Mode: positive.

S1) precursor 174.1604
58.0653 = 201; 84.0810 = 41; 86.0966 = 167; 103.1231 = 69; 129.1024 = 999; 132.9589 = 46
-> The ion is C8H20N3O+. Confidence 0.98. It comes off at 248 s.
Structure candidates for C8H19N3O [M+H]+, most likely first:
  1-[3-(dimethylamino)propyl]-3-ethylurea, CCNC(=O)NCCCN(C)C (30%)
  3-[3-(dimethylamino)propyl]-1,1-dimethylurea, CN(C)CCCNC(=O)N(C)C (3%)
  something else (67%)
Peak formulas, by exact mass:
  129.1024 C6H13N2O+ loss of C2H7N
  103.1231 C5H15N2+ loss of C3H5NO
  86.0966 C5H12N+ loss of C3H8N2O
  84.0810 C5H10N+ loss of C3H10N2O
  58.0653 C3H8N+

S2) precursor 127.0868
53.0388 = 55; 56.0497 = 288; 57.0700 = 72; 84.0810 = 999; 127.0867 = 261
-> The ion is C6H11N2O+. Possibly formed in the source. Confidence 1.00. It comes off at 250 s.
Peak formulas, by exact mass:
  127.0867 precursor
  84.0810 C5H10N+ loss of HNCO
  57.0700 C4H9+ loss of C2H2N2O
  56.0497 C3H6N+ loss of C3H5NO
  53.0388 C4H5+ loss of C2H6N2O

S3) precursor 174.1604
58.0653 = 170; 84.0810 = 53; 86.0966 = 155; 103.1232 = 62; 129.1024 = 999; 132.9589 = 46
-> The ion is C8H20N3O+. Confidence 0.98. It comes off at 251 s.
Structure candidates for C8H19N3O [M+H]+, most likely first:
  1-[3-(dimethylamino)propyl]-3-ethylurea, CCNC(=O)NCCCN(C)C (30%)
  3-[3-(dimethylamino)propyl]-1,1-dimethylurea, CN(C)CCCNC(=O)N(C)C (3%)
  something else (67%)
Peak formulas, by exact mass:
  129.1024 C6H13N2O+ loss of C2H7N
  103.1232 C5H15N2+ loss of C3H5NO
  86.0966 C5H12N+ loss of C3H8N2O
  84.0810 C5H10N+ loss of C3H10N2O
  58.0653 C3H8N+

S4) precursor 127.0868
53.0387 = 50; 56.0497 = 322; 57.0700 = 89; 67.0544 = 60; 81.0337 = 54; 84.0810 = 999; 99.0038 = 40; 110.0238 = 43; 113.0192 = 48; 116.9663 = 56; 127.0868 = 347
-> The ion is C6H11N2O+. Possibly formed in the source. Confidence 1.00. It comes off at 253 s.
Peak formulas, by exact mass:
  127.0868 precursor
  84.0810 C5H10N+ loss of HNCO
  81.0337 C5H5O+ loss of CH6N2
  67.0544 C5H7+ loss of CH4N2O
  57.0700 C4H9+ loss of C2H2N2O
  56.0497 C3H6N+ loss of C3H5NO
  53.0387 C4H5+ loss of C2H6N2O

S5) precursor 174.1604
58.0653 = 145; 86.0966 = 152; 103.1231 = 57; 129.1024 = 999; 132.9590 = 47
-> The ion is C8H20N3O+. Confidence 0.98. It comes off at 254 s.
Structure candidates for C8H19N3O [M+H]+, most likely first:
  1-[3-(dimethylamino)propyl]-3-ethylurea, CCNC(=O)NCCCN(C)C (30%)
  3-[3-(dimethylamino)propyl]-1,1-dimethylurea, CN(C)CCCNC(=O)N(C)C (3%)
  something else (67%)
Peak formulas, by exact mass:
  129.1024 C6H13N2O+ loss of C2H7N
  103.1231 C5H15N2+ loss of C3H5NO
  86.0966 C5H12N+ loss of C3H8N2O
  58.0653 C3H8N+

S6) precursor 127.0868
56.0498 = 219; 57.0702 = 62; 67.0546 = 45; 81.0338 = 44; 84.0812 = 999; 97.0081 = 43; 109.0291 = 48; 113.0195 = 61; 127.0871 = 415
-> The ion is C6H11N2O+. Possibly formed in the source. Confidence 0.99. It comes off at 255 s.
Peak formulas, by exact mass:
  127.0871 precursor
  84.0812 C5H10N+ loss of HNCO
  81.0338 C5H5O+ loss of CH6N2
  67.0546 C5H7+ loss of CH4N2O
  57.0702 C4H9+ loss of C2H2N2O
  56.0498 C3H6N+ loss of C3H5NO

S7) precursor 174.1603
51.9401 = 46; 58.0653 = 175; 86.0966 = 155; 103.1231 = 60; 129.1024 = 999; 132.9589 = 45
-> The ion is C8H20N3O+. Confidence 0.98. It comes off at 256 s.
Structure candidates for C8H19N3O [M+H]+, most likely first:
  1-[3-(dimethylamino)propyl]-3-ethylurea, CCNC(=O)NCCCN(C)C (30%)
  3-[3-(dimethylamino)propyl]-1,1-dimethylurea, CN(C)CCCNC(=O)N(C)C (3%)
  something else (67%)
Peak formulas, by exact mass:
  129.1024 C6H13N2O+ loss of C2H7N
  103.1231 C5H15N2+ loss of C3H5NO
  86.0966 C5H12N+ loss of C3H8N2O
  58.0653 C3H8N+

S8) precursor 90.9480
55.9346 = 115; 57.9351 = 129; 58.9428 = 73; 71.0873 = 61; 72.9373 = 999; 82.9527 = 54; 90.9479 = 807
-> Unknown. It comes off at 257 s.

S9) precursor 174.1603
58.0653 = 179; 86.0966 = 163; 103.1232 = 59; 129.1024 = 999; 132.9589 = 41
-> The ion is C8H20N3O+. Confidence 0.98. It comes off at 259 s.
Structure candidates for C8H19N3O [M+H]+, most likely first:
  1-[3-(dimethylamino)propyl]-3-ethylurea, CCNC(=O)NCCCN(C)C (30%)
  3-[3-(dimethylamino)propyl]-1,1-dimethylurea, CN(C)CCCNC(=O)N(C)C (3%)
  something else (67%)
Peak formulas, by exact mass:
  129.1024 C6H13N2O+ loss of C2H7N
  103.1232 C5H15N2+ loss of C3H5NO
  86.0966 C5H12N+ loss of C3H8N2O
  58.0653 C3H8N+

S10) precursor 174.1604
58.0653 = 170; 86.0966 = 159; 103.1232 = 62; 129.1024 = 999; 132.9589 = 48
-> The ion is C8H20N3O+. Confidence 0.98. It comes off at 262 s.
Structure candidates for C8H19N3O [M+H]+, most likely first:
  1-[3-(dimethylamino)propyl]-3-ethylurea, CCNC(=O)NCCCN(C)C (30%)
  3-[3-(dimethylamino)propyl]-1,1-dimethylurea, CN(C)CCCNC(=O)N(C)C (3%)
  something else (67%)
Peak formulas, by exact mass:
  129.1024 C6H13N2O+ loss of C2H7N
  103.1232 C5H15N2+ loss of C3H5NO
  86.0966 C5H12N+ loss of C3H8N2O
  58.0653 C3H8N+

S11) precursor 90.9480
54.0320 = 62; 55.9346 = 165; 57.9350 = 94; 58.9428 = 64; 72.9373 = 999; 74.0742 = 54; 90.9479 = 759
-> Not annotated. It comes off at 264 s.

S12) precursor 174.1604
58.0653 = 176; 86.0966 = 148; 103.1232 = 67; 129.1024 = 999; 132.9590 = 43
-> The ion is C8H20N3O+. Confidence 0.98. It comes off at 265 s.
Structure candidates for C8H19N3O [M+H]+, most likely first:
  1-[3-(dimethylamino)propyl]-3-ethylurea, CCNC(=O)NCCCN(C)C (30%)
  3-[3-(dimethylamino)propyl]-1,1-dimethylurea, CN(C)CCCNC(=O)N(C)C (3%)
  something else (67%)
Peak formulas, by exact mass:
  129.1024 C6H13N2O+ loss of C2H7N
  103.1232 C5H15N2+ loss of C3H5NO
  86.0966 C5H12N+ loss of C3H8N2O
  58.0653 C3H8N+

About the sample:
Source: Mus musculus
Acquired on: Orbitrap ID-X
Preparation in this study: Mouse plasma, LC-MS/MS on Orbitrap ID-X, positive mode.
Treatment: Daboia russelii venom
Method: positive mode, Orbitrap ID-X
Time: 24 h
Material: plasma
Dataset: Snake Metabolomics bothrops Daboia
Repository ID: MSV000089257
